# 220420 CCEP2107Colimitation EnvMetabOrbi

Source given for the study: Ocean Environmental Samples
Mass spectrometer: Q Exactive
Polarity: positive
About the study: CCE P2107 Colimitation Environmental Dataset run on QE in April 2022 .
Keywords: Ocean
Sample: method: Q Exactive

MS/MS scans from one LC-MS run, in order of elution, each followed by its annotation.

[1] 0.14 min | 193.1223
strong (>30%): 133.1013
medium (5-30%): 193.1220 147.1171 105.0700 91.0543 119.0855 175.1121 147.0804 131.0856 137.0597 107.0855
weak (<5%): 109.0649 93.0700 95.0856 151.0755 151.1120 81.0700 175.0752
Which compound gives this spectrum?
Fragment formulas: 147.1171 C11H15+, 133.1013 C10H13+, 105.0700 C8H9+, 91.0543 C7H7+. Ion formula C12H17O2+; adduct and structure open.

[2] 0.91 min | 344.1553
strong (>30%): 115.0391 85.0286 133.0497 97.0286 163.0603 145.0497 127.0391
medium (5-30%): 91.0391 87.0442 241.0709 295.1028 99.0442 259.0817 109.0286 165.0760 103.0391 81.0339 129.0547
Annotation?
Assigned ions: 163.0603 C6H11O5+, 145.0497 C6H9O4+, 133.0497 C5H9O4+, 115.0391 C5H7O3+, 97.0286 C5H5O2+, 85.0286 C4H5O2+. Ion C12H26NO10+, likely [M+NH4]+ of C12H22O10; structure open. Class: Organooxygen compounds.

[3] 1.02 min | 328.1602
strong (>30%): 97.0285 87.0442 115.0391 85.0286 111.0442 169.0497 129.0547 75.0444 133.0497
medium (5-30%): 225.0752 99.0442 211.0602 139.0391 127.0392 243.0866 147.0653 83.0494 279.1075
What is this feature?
Assigned ions: 115.0391 C5H7O3+, 97.0285 C5H5O2+, 87.0442 C4H7O2+, 85.0286 C4H5O2+. Ion C12H26NO9+, likely [M+NH4]+ of C12H22O9; structure open. Class: Organooxygen compounds.

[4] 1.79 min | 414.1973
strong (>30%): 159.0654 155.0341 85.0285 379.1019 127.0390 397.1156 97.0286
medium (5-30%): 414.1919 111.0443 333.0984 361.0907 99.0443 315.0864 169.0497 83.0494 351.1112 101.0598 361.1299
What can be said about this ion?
Assigned ions: 159.0654 C7H11O4+, 155.0341 C7H7O4+. Ion C16H32NO11+, likely [M+NH4]+ of C16H28O11; structure open.

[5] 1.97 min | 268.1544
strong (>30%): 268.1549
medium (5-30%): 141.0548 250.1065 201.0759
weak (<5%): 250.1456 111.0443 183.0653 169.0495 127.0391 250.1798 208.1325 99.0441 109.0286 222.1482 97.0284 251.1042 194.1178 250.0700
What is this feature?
Ion formula C14H22NO4+; adduct and structure open.

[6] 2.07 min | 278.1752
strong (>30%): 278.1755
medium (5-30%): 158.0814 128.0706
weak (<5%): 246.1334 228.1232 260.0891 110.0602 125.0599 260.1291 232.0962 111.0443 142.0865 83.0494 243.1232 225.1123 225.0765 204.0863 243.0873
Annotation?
Ion formula C16H24NO3+; adduct and structure open.

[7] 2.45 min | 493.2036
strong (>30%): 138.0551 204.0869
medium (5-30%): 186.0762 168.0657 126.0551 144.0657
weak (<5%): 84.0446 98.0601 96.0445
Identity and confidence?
Peaks explained: 204.0869 C8H14NO5+, 186.0762 C8H12NO4+, 168.0657 C8H10NO3+, 138.0551 C7H8NO2+. Ion formula C20H33N2O12+; adduct and structure open. Class: Organooxygen compounds.

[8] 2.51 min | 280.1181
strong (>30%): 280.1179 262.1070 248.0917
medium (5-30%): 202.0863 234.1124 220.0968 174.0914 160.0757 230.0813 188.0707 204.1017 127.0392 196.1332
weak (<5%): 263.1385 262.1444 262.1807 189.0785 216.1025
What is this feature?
Main product ions: 262.1070 C14H16NO4+, 248.0917 C13H14NO4+, 202.0863 C12H12NO2+. Ion formula C14H18NO5+; adduct and structure open.
